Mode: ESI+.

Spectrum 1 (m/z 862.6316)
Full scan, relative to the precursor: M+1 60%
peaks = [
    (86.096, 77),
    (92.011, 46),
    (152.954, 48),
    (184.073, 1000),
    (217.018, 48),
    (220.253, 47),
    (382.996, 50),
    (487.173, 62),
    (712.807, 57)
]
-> phosphatidylcholine; PC 42:6; C50H88NO8P; [M+H]+. Sum composition; the individual chains are not resolved. Retention 20.4 min. CE 30.

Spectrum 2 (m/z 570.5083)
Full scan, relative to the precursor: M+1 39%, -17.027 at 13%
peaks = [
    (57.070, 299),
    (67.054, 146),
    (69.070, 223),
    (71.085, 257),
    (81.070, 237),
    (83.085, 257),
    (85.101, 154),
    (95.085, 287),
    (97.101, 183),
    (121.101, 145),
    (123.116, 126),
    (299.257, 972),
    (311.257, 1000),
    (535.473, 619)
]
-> Fragments are those of a diacylglycerol. Mass fits DG 15:0_16:1, C34H64O5, as [M+NH4]+. Retention 20.4 min. CE 30.

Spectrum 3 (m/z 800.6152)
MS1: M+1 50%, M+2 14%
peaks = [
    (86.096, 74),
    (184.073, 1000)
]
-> Ion formula C45H87NO8P+; adduct and structure open. Class: Glycerophospholipids. Estimated probability 1.00. Retention 20.4 min. CE 30.

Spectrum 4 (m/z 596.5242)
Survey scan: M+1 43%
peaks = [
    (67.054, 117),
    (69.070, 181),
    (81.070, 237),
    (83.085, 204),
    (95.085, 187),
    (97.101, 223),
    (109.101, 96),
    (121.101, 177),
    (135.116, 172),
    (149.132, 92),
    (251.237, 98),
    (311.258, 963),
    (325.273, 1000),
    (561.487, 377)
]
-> Head-group and chain ions give diacylglycerol: DG 16:1_17:1, C36H66O5, [M+NH4]+. Retention 20.4 min. CE 30.

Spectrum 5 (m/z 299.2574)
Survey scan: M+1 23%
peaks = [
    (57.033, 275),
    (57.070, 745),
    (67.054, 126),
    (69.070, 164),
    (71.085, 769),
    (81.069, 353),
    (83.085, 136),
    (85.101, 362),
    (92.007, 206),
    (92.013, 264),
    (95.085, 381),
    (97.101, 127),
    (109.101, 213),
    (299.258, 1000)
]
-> Ion formula C18H35O3+; adduct and structure open. Class: Glycerolipids. Estimated probability 1.00. Retention 20.4 min. CE 30.

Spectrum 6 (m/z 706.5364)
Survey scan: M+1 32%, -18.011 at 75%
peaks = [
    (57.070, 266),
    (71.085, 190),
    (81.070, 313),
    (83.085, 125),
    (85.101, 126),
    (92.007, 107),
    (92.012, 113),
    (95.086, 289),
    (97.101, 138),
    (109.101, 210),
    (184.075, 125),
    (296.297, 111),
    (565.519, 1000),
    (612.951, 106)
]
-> Ion formula C38H77NO8P+; adduct and structure open. Estimated probability 0.98. Retention 20.5 min. CE 30.

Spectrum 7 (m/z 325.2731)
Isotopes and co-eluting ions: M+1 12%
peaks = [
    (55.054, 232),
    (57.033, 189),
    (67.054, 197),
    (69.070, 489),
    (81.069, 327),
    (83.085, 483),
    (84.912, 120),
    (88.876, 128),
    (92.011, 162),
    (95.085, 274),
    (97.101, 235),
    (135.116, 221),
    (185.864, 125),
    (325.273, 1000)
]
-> Ion formula C20H37O3+; adduct and structure open. Estimated probability 0.98. Co-elutes with scan 4, which gives this ion as a fragment: possibly formed in the source. Retention 20.5 min. CE 30.

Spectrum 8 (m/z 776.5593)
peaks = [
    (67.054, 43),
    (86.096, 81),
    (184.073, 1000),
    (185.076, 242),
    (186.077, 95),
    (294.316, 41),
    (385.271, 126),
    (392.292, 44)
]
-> Ion formula C45H79NO7P+; adduct and structure open. Class: Glycerophospholipids. Estimated probability 0.99. Retention 20.5 min. CE 30.

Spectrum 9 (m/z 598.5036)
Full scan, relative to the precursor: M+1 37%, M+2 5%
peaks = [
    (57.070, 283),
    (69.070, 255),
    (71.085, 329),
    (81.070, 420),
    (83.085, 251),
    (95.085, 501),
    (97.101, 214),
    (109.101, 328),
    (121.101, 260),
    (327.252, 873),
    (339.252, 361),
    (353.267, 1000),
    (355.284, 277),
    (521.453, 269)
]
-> Ion C35H68NO6+, likely [M+NH4]+ of C35H64O6; structure open. Estimated probability 0.98. Retention 20.6 min. CE 30.

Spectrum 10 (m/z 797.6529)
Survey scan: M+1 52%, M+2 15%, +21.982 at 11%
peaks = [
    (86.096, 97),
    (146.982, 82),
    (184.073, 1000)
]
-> [M+H]+ of SM 41:3;O2, C46H89N2O6P. Estimated probability 0.97. Retention 20.6 min. CE 30.

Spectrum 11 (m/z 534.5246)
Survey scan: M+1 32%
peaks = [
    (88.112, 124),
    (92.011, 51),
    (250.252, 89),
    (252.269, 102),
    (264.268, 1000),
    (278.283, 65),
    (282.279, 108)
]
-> Level 3: Cer 18:1;O2/17:0 | C35H69NO3 | [M+H-H2O]+. Double-bond positions are not determined. Retention 20.6 min. CE 30.

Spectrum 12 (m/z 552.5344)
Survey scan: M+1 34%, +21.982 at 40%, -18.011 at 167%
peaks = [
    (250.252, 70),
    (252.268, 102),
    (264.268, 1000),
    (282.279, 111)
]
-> ceramide; Cer 18:1;O2/17:0; C35H69NO3; [M+H]+. Retention 20.6 min. CE 30.

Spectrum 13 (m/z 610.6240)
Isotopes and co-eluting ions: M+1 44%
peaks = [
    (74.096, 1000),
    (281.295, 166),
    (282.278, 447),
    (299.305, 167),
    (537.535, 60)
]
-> C38H80N3O2+ fits the precursor and fragments; [M+H]+ of C38H79N3O2. Structure not assigned. Retention 20.6 min. CE 30.

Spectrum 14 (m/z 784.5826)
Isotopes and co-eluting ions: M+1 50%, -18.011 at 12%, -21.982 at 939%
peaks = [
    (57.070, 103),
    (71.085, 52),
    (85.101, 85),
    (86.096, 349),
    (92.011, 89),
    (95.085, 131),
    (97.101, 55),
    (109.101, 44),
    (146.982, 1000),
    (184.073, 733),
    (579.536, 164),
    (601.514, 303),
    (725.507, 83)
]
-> C42H84NO8P, [M+Na]+: PC 34:0 or an isomer (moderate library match). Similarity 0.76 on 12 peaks. Retention 20.6 min. CE 30.

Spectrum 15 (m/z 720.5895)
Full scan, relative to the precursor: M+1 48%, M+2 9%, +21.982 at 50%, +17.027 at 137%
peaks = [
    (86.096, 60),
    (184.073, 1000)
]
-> Lipid: PC O-32:0 (C40H82NO7P, [M+H]+). Retention 20.6 min. CE 30.

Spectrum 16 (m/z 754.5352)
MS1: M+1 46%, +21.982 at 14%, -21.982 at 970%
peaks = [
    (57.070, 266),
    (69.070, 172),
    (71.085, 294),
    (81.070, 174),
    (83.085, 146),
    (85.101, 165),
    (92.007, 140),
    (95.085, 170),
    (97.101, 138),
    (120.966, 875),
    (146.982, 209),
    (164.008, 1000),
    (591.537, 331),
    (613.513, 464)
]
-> Ion C40H78NNaO8P+, likely [M+Na]+ of C40H78NO8P; structure open. Class: Glycerophospholipids. Estimated probability 0.91. Retention 20.7 min. CE 30.

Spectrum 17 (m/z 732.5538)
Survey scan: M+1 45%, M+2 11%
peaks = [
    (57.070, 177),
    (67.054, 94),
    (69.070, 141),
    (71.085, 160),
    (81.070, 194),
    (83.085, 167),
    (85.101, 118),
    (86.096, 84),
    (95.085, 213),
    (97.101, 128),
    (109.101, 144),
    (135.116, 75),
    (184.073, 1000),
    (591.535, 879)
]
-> Ion formula C40H79NO8P+; adduct and structure open. Class: Glycerophospholipids. Estimated probability 1.00. Retention 20.7 min. CE 30.

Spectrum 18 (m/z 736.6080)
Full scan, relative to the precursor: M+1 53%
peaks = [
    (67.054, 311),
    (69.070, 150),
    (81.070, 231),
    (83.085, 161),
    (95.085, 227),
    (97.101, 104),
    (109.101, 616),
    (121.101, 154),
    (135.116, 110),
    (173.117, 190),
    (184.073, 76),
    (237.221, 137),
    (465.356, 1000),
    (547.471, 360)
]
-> Ion formula C44H82NO7+; adduct and structure open. Class: Glycerolipids. Estimated probability 0.93. Retention 20.7 min. CE 30.

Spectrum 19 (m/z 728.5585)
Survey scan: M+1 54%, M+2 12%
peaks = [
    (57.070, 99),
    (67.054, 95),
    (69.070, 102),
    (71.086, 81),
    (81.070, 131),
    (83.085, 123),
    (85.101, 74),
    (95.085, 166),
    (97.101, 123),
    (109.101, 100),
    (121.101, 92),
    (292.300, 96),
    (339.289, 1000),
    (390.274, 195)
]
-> Ion formula C41H79NO7P+; adduct and structure open. Class: Glycerophospholipids. Estimated probability 1.00. Retention 20.7 min. CE 30.

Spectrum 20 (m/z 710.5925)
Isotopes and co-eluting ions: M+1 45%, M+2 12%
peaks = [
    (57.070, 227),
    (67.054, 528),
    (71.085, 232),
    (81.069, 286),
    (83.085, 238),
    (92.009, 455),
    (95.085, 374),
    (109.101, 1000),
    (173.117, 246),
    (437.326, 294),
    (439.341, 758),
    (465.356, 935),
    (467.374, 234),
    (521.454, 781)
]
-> Best ion formula, uncertain: C42H80NO7+. Retention 20.7 min. CE 30.

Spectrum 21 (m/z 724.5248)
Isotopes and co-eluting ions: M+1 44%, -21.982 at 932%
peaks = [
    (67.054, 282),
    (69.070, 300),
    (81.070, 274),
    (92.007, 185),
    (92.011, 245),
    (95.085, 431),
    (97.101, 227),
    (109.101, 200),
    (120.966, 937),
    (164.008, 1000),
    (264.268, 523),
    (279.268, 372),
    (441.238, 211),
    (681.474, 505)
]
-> Ion C39H76NNaO7P+, likely [M+Na]+ of C39H76NO7P; structure open. Class: Glycerophospholipids. Estimated probability 0.92. Retention 20.7 min. CE 30.

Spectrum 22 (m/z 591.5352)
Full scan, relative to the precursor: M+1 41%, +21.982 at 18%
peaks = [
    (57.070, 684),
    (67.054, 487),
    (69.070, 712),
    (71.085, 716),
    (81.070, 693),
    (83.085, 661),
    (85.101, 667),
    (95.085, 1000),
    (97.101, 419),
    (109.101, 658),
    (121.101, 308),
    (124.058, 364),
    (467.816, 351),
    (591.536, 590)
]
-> Ion C38H71O4+, likely [M+H-H2O]+ of C38H72O5; structure open. Class: Glycerolipids. Estimated probability 0.91. Retention 20.7 min. CE 30.

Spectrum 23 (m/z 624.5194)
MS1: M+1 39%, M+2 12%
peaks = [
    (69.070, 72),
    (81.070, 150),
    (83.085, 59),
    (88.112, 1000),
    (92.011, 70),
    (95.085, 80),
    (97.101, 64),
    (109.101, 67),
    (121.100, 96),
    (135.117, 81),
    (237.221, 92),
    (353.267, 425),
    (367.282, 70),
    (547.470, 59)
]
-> Ion formula C37H70NO6+; adduct and structure open. Estimated probability 0.93. Retention 20.7 min. CE 30.

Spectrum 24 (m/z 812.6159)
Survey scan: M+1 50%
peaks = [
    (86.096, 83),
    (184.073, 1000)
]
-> [M+H]+ of PC 38:3, C46H86NO8P. Estimated probability 0.98. Retention 20.7 min. CE 30.

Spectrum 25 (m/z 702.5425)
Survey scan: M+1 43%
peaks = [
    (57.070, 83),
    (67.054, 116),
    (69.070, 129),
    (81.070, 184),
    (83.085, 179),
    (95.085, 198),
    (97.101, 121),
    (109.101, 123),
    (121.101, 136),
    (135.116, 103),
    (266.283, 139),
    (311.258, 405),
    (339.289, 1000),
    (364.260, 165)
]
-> Ion formula C39H77NO7P+; adduct and structure open. Class: Glycerophospholipids. Estimated probability 0.99. Retention 20.8 min. CE 30.

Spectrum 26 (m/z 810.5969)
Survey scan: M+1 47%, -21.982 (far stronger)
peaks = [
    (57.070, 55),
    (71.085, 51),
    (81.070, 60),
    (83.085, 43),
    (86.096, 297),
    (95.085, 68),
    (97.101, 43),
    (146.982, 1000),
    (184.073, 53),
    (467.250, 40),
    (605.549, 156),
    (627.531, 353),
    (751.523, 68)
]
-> [M+Na]+ of PC 36:1, C44H86NO8P. Another ion of the same compound would help confirm this. Estimated probability 0.90. Retention 20.8 min. CE 30.

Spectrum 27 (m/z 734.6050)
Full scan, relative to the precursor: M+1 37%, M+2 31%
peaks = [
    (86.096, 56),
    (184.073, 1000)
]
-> Lipid: PC O-33:0 (C41H84NO7P, [M+H]+). Retention 20.8 min. CE 30.

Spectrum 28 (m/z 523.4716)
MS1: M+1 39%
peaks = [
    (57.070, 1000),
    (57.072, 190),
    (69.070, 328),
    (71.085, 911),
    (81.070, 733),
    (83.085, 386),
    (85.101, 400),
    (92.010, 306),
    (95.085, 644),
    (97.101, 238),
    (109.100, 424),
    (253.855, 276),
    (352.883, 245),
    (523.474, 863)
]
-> No confident match or formula. Retention 20.8 min. CE 30.

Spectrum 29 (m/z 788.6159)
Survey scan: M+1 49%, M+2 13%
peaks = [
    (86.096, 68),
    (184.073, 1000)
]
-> [M+H]+ of PC 36:1, C44H86NO8P. Estimated probability 0.96. Retention 20.8 min. CE 30.

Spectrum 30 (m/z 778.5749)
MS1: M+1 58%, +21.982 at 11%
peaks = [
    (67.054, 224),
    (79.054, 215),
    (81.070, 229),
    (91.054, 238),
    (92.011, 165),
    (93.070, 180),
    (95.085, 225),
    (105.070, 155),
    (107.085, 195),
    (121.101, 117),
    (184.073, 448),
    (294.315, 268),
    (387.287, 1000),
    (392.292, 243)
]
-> Ion formula C45H81NO7P+; adduct and structure open. Class: Glycerophospholipids. Estimated probability 1.00. Retention 20.8 min. CE 30.

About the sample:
Organism: Mus musculus
MS platform: Thermo Q Exactive Orbitrap
Time: 96 h
Dose: 100 uM
Strain: 3T3-L1
Genotype: wild type
Treatment: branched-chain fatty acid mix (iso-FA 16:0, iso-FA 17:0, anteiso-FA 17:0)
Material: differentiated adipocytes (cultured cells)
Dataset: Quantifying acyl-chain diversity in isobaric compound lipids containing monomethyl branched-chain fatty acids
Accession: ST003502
